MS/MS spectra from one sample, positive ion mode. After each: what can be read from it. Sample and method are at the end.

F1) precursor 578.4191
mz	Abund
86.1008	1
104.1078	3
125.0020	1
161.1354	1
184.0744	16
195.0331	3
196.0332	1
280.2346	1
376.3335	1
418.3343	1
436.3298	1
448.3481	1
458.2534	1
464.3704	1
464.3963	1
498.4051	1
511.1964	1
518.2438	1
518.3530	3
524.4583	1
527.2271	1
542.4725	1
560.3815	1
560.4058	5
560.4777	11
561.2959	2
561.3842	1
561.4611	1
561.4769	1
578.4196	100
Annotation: Lipid: LPC 22:1 (C30H60NO7P, [M+H]+). Double-bond position and branching are not determined. RT 3.5 min.
Peak formulas, by exact mass: m/z 578.4196 precursor; m/z 560.4058 C30H59NO6P+; m/z 498.4051 C29H57NO3P+; m/z 184.0744 C5H15NO4P+; m/z 104.1078 C5H14NO+

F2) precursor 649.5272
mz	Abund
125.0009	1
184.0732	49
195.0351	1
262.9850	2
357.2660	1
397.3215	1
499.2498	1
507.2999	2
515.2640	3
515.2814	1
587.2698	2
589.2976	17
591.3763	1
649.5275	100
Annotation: sphingomyelin; SM 30:0;O2; C35H73N2O6P; [M+H]+. RT 4.7 min.
Peak formulas, by exact mass: m/z 649.5275 precursor; m/z 184.0732 C5H15NO4P+

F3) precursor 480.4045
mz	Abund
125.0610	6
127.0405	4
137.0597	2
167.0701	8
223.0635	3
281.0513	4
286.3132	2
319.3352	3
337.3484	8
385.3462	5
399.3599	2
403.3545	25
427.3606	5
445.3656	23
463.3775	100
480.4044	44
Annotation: C29H54NO4+; most likely C29H50O4 as [M+NH4]+. No structure assigned. Confidence 0.97. RT 5.0 min.
Candidates for C29H50O4 [M+NH4]+, with the chance of each: Alpha-Tocospiro A, CC(=O)C1(O)C(C)=C(C)C(=O)C12CCC(C)(CCCC(C)CCCC(C)CCCC(C)C)O2, p=0.11; CC(=O)C12OC(C)(CCCC(C)CCCC(C)CCCC(C)C)CCC1(O)C(=O)C(C)=C2C, p=0.07; other, p=0.82
Peak formulas, by exact mass: m/z 480.4044 precursor; m/z 463.3775 C29H51O4+; m/z 445.3656 C29H49O3+; m/z 427.3606 C29H47O2+; m/z 385.3462 C27H45O+; m/z 337.3484 C23H45O+; m/z 167.0701 C9H11O3+; m/z 125.0610 C7H9O2+

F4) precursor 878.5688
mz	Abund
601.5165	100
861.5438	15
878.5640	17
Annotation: C45H85NO13P+; most likely C45H81O13P as [M+NH4]+. No structure assigned. Class: Glycerophospholipids. Confidence 0.95. RT 5.5 min.
Peak formulas, by exact mass: m/z 601.5165 C39H69O4+

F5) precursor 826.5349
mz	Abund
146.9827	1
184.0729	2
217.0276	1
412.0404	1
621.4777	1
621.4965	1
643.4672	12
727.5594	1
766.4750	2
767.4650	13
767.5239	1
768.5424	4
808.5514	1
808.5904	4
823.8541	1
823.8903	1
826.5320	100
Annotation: C46H78NNaO8P+; most likely C46H78NO8P as [M+Na]+. No structure assigned. Class: Glycerophospholipids. Confidence 0.97. RT 5.6 min.
Peak formulas, by exact mass: m/z 826.5320 precursor; m/z 767.4650 C43H69NaO8P+; m/z 766.4750 C43H70NNaO7P+; m/z 146.9827 C2H5NaO4P+

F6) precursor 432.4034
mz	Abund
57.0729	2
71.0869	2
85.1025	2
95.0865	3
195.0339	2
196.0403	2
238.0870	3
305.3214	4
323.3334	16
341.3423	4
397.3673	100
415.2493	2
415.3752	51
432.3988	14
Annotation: The ion is C25H54NO4+. Another ion of the same compound would help confirm this. Confidence 0.95. RT 5.6 min.
Peak formulas, by exact mass: m/z 397.3673 C25H49O3+; m/z 341.3423 C22H45O2+; m/z 323.3334 C22H43O+; m/z 305.3214 C22H41+

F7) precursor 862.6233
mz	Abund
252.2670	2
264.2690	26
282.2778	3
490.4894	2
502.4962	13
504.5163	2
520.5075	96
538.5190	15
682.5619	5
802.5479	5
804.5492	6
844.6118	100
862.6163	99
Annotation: Level 4: C46H87NO13 | [M+H]+. RT 6.0 min.
Peak formulas, by exact mass: m/z 844.6118 C46H86NO12+; m/z 804.5492 C42H78NO13+; m/z 682.5619 C40H76NO7+; m/z 538.5190 C34H68NO3+; m/z 520.5075 C34H66NO2+; m/z 502.4962 C34H64NO+; m/z 264.2690 C18H34N+

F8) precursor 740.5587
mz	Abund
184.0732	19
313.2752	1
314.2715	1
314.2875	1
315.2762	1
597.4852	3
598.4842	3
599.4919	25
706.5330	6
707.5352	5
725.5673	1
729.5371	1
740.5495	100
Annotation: ether phosphatidylcholine; PC O-34:4; C42H78NO7P; [M+H]+. Sum composition; the individual chains are not resolved. RT 6.0 min.
Peak formulas, by exact mass: m/z 706.5330 C42H75O6P+•; m/z 598.4842 C31H69NO7P+; m/z 184.0732 C5H15NO4P+

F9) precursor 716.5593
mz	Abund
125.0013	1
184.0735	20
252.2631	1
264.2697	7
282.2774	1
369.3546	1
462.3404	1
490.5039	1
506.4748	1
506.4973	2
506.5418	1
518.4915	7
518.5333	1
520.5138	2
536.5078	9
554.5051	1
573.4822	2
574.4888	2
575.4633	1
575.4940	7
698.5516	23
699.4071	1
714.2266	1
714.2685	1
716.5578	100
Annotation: ether phosphatidylcholine; PC O-32:2; C40H78NO7P; [M+H]+. RT 6.1 min.
Peak formulas, by exact mass: m/z 716.5578 precursor; m/z 698.5516 C40H77NO6P+; m/z 536.5078 C34H66NO3+; m/z 518.5333 C35H68NO+; m/z 518.4915 C34H64NO2+; m/z 264.2697 C18H34N+; m/z 184.0735 C5H15NO4P+

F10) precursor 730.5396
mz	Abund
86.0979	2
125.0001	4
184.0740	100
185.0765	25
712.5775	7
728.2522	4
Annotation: Lipid: PC 32:2 (C40H76NO8P, [M+H]+). RT 6.1 min.
Peak formulas, by exact mass: m/z 184.0740 C5H15NO4P+

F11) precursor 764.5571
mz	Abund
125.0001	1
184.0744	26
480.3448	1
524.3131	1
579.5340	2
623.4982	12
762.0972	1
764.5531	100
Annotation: Level 3: PC O-36:6 | C44H78NO7P | [M+H]+. Only the total of carbons and double bonds is known. RT 6.2 min.
Peak formulas, by exact mass: m/z 764.5531 precursor; m/z 579.5340 C37H71O4+; m/z 184.0744 C5H15NO4P+

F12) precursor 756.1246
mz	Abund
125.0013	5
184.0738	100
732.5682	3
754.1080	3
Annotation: Not annotated. RT 6.3 min.

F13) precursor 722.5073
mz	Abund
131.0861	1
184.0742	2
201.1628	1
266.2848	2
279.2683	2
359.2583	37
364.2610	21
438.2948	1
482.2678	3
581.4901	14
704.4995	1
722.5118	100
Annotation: The ion is C41H73NO7P+. Class: Glycerophospholipids. Confidence 1.00. RT 6.4 min.
Peak formulas, by exact mass: m/z 722.5118 precursor; m/z 704.4995 C41H71NO6P+; m/z 482.2678 C25H41NO6P+; m/z 364.2610 C18H39NO4P+; m/z 359.2583 C23H35O3+; m/z 279.2683 C19H35O+; m/z 266.2848 C18H36N+; m/z 184.0742 C5H15NO4P+

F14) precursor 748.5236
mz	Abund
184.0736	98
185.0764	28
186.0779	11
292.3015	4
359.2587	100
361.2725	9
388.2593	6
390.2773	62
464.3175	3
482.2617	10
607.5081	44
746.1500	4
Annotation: The ion is C43H75NO7P+. Class: Glycerophospholipids. Confidence 1.00. RT 6.5 min.
Peak formulas, by exact mass: m/z 390.2773 C20H41NO4P+; m/z 361.2725 C23H37O3+; m/z 359.2587 C23H35O3+; m/z 292.3015 C20H38N+; m/z 184.0736 C5H15NO4P+

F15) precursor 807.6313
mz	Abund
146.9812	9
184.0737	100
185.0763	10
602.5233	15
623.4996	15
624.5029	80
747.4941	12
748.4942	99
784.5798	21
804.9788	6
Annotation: The ion is C45H89N2NaO6P+. Another ion of the same compound would help confirm this. Confidence 0.93. RT 6.5 min.

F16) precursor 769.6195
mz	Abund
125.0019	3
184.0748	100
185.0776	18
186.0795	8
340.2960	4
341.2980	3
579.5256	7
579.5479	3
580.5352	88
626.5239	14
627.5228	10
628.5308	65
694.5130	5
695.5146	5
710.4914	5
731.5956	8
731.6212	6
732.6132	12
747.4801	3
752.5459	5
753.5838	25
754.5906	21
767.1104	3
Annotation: Level 4: C44H86N2O6P+. RT 6.5 min.
Peak formulas, by exact mass: m/z 627.5228 C36H72N2O4P+; m/z 184.0748 C5H15NO4P+

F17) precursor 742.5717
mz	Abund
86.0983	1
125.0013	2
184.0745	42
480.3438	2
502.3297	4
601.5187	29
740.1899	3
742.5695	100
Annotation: Level 3: PC O-34:3 | C42H80NO7P | [M+H]+. RT 6.6 min.
Peak formulas, by exact mass: m/z 742.5695 precursor; m/z 601.5187 C39H69O4+; m/z 502.3297 C26H49NO6P+; m/z 480.3438 C24H51NO6P+; m/z 184.0745 C5H15NO4P+

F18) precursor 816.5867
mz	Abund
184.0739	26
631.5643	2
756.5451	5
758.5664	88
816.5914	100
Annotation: C48H83NO7P+; most likely C48H82NO7P as [M+H]+. No structure assigned. Class: Glycerophospholipids. Confidence 0.95. RT 6.6 min.
Peak formulas, by exact mass: m/z 816.5914 precursor; m/z 758.5664 C46H79O6P+•; m/z 184.0739 C5H15NO4P+

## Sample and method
Sample origin: Homo sapiens
Material: fasted plasma
Method: positive mode QTOF
Clinical group: healthy control
Project: Metabolomics Workbench ST000664 - GNPS - Nutritional Psychiatric Illness Studies
